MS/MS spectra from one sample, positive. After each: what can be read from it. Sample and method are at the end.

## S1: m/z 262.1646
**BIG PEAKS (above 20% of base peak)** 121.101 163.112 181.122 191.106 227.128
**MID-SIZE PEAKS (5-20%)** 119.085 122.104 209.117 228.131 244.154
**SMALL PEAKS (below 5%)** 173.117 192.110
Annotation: Fragment formulas: 227.128 C12H19O4+, 191.106 C12H15O2+, 181.122 C11H17O2+, 121.101 C9H13+. Composition C12H24NO5+; not identified further. Eluted at 2.2 min.

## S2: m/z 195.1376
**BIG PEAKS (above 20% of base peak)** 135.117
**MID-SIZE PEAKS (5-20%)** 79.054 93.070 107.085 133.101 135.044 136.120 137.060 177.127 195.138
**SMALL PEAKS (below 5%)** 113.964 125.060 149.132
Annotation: Composition C12H19O2+; not identified further. Eluted at 2.2 min.

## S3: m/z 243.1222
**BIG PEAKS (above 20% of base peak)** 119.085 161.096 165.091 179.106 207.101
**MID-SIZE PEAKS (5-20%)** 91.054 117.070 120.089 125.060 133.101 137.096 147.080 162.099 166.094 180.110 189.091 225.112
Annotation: Composition C12H19O5+; not identified further. Eluted at 2.3 min.

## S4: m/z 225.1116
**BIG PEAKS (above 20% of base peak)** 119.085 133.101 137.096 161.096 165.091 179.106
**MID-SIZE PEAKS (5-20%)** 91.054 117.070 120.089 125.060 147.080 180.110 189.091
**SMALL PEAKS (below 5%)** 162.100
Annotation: Composition C12H17O4+; not identified further. Eluted at 2.3 min.

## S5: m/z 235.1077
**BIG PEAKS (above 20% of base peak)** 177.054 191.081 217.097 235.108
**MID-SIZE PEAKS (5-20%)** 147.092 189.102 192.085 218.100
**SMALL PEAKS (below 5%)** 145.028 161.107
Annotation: Fragments: 217.097 C12H13N2O2+, 191.081 C10H11N2O2+, 177.054 C10H9O3+. Composition C12H15N2O3+; not identified further. May be an in-source fragment. Eluted at 2.4 min.

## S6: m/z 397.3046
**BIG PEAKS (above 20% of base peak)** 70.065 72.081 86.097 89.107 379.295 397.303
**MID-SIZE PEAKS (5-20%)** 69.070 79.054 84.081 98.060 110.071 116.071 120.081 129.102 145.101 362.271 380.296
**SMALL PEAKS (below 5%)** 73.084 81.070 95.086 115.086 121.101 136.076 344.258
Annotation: Ion C22H41N2O4+, likely [M+H]+ of C22H40N2O4; structure open. Eluted at 2.4 min.

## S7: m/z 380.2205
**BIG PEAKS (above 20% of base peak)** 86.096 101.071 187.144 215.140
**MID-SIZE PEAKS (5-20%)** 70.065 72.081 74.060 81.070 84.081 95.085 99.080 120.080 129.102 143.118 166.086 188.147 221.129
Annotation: Ion C19H30N3O5+, likely [M+H]+ of C19H29N3O5; structure open. Likely class: Polypeptides. Eluted at 2.5 min.
Ranked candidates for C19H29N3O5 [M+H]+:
  44% Thr-Ile-Phe, CCC(C)C(NC(=O)C(N)C(C)O)C(=O)NC(Cc1ccccc1)C(=O)O
  7% Thr-Leu-Phe, CC(C)CC(NC(=O)C(N)C(C)O)C(=O)NC(Cc1ccccc1)C(=O)O
  49% something else

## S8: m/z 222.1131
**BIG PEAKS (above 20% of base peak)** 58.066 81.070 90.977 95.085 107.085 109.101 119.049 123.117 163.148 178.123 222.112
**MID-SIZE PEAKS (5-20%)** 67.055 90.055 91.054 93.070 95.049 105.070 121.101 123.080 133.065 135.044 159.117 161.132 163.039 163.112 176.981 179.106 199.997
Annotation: Composition C12H16NO3+; not identified further. Eluted at 2.5 min.

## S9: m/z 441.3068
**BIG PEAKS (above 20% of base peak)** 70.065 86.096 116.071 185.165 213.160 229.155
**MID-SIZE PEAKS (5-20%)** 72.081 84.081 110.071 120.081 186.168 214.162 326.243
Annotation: Ion C22H41N4O5+, likely [M+H]+ of C22H40N4O5; structure open. Eluted at 2.6 min.

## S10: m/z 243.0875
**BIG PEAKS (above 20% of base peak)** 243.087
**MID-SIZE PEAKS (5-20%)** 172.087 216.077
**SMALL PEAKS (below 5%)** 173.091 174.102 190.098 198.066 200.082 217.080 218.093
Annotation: Neutral losses: CHN (hydrogen cyanide) to 216.077. Neutral formula C12H10N4O2 ([M+H]+); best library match lumichrome, SMILES Cc1cc2nc3nc(O)nc(O)c3nc2cc1C. Class: Organoheterocyclic compounds / Pteridines and derivatives. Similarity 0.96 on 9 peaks. Eluted at 2.7 min.

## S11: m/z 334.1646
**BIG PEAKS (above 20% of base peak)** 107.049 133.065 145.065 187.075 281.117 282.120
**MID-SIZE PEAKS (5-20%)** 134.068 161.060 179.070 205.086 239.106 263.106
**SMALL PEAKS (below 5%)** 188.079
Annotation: Fragment formulas: 281.117 C18H17O3+, 205.086 C12H13O3+, 187.075 C12H11O2+, 145.065 C10H9O+, 133.065 C9H9O+, 107.049 C7H7O+. Ion C18H24NO5+, likely [M+NH4]+ of C18H20O5; structure open. Eluted at 2.7 min.

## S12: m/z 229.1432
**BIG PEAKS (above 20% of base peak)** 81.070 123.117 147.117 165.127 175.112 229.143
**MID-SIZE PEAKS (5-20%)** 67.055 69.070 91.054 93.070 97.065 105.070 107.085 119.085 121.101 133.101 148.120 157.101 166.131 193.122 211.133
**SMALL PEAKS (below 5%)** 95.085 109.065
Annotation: Main product ions: 175.112 C12H15O+, 165.127 C11H17O+, 147.117 C11H15+, 81.070 C6H9+. C12H20O4, [M+H]+: FA 12:2;O2 or an isomer (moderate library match). The places of the oxygens and of any double bond are not determined. Belongs to fatty acid. Eluted at 2.8 min.

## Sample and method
Source: Mus musculus
MS platform: Q Exactive
Sample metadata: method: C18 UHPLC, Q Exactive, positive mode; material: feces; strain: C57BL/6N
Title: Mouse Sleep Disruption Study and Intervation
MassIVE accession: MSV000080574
